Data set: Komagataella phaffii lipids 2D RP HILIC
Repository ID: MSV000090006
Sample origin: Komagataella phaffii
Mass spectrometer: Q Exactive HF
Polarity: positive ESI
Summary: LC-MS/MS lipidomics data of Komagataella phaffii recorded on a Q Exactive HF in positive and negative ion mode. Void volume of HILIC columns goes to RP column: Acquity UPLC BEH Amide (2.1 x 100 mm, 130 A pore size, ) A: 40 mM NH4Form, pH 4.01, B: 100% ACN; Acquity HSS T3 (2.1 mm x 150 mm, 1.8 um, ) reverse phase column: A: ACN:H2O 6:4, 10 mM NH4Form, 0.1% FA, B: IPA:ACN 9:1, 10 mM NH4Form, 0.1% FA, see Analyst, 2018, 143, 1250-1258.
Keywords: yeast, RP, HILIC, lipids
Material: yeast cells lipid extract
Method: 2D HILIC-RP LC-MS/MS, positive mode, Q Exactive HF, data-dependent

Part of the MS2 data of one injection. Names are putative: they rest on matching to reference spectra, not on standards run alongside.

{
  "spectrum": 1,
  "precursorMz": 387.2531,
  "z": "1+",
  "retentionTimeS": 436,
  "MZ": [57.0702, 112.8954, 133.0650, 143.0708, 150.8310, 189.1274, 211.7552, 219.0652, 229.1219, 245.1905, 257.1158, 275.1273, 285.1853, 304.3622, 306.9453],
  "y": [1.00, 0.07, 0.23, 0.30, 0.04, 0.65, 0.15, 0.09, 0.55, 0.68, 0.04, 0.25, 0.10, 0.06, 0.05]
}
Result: Tentative composition C24H35O4+.
Fragment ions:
  285.1853: C19H25O2+ (C5H10O2 lost)
  275.1273: C16H19O4+ (C8H16 lost)
  245.1905: C17H25O+ (C7H10O3 lost)
  229.1219: C15H17O2+ (C9H18O2 lost)
  219.0652: C12H11O4+ (C12H24 lost)
  189.1274: C13H17O+ (C11H18O3 lost)
  143.0708: C7H11O3+
  133.0650: C9H9O+
  57.0702: C4H9+

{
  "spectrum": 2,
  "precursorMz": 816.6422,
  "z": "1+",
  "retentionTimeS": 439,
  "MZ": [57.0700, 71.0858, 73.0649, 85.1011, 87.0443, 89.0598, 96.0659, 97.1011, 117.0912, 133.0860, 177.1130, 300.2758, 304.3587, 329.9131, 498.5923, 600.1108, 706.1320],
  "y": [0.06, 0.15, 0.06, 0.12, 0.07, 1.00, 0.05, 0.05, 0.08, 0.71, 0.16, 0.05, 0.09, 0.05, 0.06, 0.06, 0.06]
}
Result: Ion C42H90NO13+, likely [M+NH4]+ of C42H86O13; structure open. Class: Organooxygen compounds.
Candidates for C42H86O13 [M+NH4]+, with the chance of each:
  CCCCCCCCCCCCCCCCCCOCCOCCOCCOCCOCCOCCOCCOCCOCCOCCOCCOCCO (0.49)
  something else (0.51)
Fragment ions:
  177.1130: C8H17O4+
  133.0860: C6H13O3+
  117.0912: C6H13O2+
  97.1011: C7H13+
  89.0598: C4H9O2+
  87.0443: C4H7O2+
  85.1011: C6H13+
  73.0649: C4H9O+
  71.0858: C5H11+
  57.0700: C4H9+

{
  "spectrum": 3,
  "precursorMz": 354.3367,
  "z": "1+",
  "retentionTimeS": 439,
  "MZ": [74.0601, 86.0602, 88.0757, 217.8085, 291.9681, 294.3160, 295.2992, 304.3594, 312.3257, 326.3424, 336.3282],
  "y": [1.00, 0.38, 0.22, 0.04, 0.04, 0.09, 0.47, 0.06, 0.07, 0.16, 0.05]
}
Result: Ion C22H44NO2+, likely [M+H]+ of C22H43NO2; structure open.
Fragment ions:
  336.3282: C22H42NO+ (H2O lost)
  326.3424: C21H44NO+ (CO lost)
  312.3257: C20H42NO+ (C2H2O lost)
  295.2992: C20H39O+ (C2H5NO lost)
  294.3160: C20H40N+ (C2H4O2 lost)
  88.0757: C4H10NO+
  86.0602: C4H8NO+
  74.0601: C3H8NO+

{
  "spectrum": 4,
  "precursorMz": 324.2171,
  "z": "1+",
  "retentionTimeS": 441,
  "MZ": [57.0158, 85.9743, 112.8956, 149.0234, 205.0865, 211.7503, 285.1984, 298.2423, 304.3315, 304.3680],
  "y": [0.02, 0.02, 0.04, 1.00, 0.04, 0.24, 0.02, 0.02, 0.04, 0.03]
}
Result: The ion is C18H30NO4+. Class: Benzene and substituted derivatives.
Fragment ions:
  149.0234: C8H5O3+ (C10H25NO lost)

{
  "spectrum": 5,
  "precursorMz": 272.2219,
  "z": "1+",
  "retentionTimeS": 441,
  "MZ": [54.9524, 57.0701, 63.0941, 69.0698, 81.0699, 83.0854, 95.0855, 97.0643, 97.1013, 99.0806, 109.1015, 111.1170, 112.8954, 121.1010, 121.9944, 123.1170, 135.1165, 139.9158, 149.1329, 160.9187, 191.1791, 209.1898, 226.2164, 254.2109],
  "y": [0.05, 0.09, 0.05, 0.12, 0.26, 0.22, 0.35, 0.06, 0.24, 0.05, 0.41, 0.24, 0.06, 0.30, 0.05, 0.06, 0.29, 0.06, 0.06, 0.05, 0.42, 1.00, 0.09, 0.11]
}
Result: The ion is C15H30NO3+.
Fragment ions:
  254.2109: C15H28NO2+ (H2O lost)
  226.2164: C14H28NO+ (CH2O2 lost)
  209.1898: C14H25O+ (CH5NO2 lost)
  191.1791: C14H23+ (CH7NO3 lost)
  149.1329: C11H17+ (C4H13NO3 lost)
  135.1165: C10H15+ (C5H15NO3 lost)
  123.1170: C9H15+ (C6H15NO3 lost)
  121.1010: C9H13+ (C6H17NO3 lost)
  111.1170: C8H15+ (C7H15NO3 lost)
  109.1015: C8H13+ (C7H17NO3 lost)
  99.0806: C6H11O+ (C9H19NO2 lost)
  97.1013: C7H13+ (C8H17NO3 lost)
  97.0643: C6H9O+ (C9H21NO2 lost)
  95.0855: C7H11+ (C8H19NO3 lost)
  83.0854: C6H11+ (C9H19NO3 lost)
  81.0699: C6H9+ (C9H21NO3 lost)
  69.0698: C5H9+
  57.0701: C4H9+

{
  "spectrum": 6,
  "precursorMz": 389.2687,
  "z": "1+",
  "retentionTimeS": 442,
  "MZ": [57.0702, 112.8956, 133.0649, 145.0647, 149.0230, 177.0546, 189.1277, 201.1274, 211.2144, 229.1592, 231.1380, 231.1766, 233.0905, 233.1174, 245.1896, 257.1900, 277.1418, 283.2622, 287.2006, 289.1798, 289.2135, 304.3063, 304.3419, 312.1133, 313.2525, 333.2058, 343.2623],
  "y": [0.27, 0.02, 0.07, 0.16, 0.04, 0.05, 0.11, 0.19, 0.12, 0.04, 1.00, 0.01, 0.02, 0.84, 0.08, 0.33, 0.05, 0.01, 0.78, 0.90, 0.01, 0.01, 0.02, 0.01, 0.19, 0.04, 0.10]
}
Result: The ion is C24H37O4+.
Fragment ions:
  343.2623: C23H35O2+ (CH2O2 lost)
  313.2525: C22H33O+ (C2H4O3 lost)
  289.1798: C18H25O3+ (C6H12O lost)
  287.2006: C19H27O2+ (C5H10O2 lost)
  257.1900: C18H25O+ (C6H12O3 lost)
  245.1896: C17H25O+ (C7H12O3 lost)
  233.1174: C14H17O3+ (C10H20O lost)
  231.1380: C15H19O2+ (C9H18O2 lost)
  229.1592: C16H21O+ (C8H16O3 lost)
  201.1274: C14H17O+ (C10H20O3 lost)
  189.1277: C13H17O+
  177.0546: C10H9O3+
  145.0647: C10H9O+
  133.0649: C9H9O+
  57.0702: C4H9+

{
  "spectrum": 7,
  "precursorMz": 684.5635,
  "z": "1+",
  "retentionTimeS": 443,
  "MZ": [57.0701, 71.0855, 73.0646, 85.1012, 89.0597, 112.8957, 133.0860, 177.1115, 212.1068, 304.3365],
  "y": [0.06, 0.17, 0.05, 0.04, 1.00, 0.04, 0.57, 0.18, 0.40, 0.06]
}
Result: The ion is C36H78NO10+. Class: Organooxygen compounds.
Fragment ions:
  212.1068: C14H14NO+
  85.1012: C6H13+
  73.0646: C4H9O+
  71.0855: C5H11+
  57.0701: C4H9+

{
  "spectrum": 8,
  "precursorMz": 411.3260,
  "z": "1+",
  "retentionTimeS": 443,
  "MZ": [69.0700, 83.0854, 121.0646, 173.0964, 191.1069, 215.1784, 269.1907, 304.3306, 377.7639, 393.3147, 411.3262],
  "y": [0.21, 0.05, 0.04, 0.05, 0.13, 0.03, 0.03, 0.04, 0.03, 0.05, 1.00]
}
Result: The ion is C28H43O2+.
Fragment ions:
  411.3262: C28H43O2+ precursor
  393.3147: C28H41O+ (H2O lost)
  269.1907: C19H25O+ (C9H18O lost)
  191.1069: C12H15O2+
  173.0964: C12H13O+
  121.0646: C8H9O+
  83.0854: C6H11+
  69.0700: C5H9+

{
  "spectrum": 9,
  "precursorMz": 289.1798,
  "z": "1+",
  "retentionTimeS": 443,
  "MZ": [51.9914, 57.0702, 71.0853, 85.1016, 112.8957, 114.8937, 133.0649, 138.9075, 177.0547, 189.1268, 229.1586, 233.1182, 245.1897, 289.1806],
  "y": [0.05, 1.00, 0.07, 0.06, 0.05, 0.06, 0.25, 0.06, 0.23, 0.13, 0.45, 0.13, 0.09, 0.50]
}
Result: The ion is C18H25O3+.
Fragment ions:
  289.1806: C18H25O3+ precursor
  245.1897: C17H25O+ (CO2 lost)
  233.1182: C14H17O3+ (C4H8 lost)
  229.1586: C16H21O+ (C2H4O2 lost)
  189.1268: C13H17O+ (C5H8O2 lost)
  177.0547: C10H9O3+ (C8H16 lost)
  133.0649: C9H9O+ (C9H16O2 lost)
  85.1016: C6H13+
  71.0853: C5H11+
  57.0702: C4H9+

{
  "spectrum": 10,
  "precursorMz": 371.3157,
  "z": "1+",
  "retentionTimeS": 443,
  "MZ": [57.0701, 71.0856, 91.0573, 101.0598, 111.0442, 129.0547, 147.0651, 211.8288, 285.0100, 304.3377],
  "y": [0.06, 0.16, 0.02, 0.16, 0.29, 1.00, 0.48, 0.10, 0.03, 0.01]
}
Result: C22H42O4, seen as [M+H]+. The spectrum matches Di(2-ethylhexyl) adipate, CCCCC(CC)COC(=O)CCCCC(=O)OCC(CC)CCCC (MSI level 2). Belongs to Lipids and lipid-like molecules > Fatty Acyls.
Fragment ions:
  147.0651: C6H11O4+
  129.0547: C6H9O3+
  111.0442: C6H7O2+
  101.0598: C5H9O2+
  71.0856: C5H11+
  57.0701: C4H9+

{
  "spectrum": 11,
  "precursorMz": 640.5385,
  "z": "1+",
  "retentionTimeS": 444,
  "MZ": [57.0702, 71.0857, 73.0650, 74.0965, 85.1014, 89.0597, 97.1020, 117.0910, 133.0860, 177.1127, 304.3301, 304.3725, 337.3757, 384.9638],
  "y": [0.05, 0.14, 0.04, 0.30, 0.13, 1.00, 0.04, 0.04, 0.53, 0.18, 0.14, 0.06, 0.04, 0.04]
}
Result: The ion is C34H74NO9+. Class: Organooxygen compounds.
Fragment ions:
  97.1020: C7H13+
  85.1014: C6H13+
  73.0650: C4H9O+
  71.0857: C5H11+
  57.0702: C4H9+

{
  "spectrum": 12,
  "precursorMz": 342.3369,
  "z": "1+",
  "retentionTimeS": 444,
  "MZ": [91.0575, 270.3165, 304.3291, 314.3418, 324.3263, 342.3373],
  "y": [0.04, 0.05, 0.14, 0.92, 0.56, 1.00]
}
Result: Ion C21H44NO2+, likely [M+H]+ of C21H43NO2; structure open.
Fragment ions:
  342.3373: C21H44NO2+ precursor
  324.3263: C21H42NO+ (H2O lost)
  314.3418: C20H44NO+ (CO lost)
  270.3165: C18H40N+ (C3H4O2 lost)
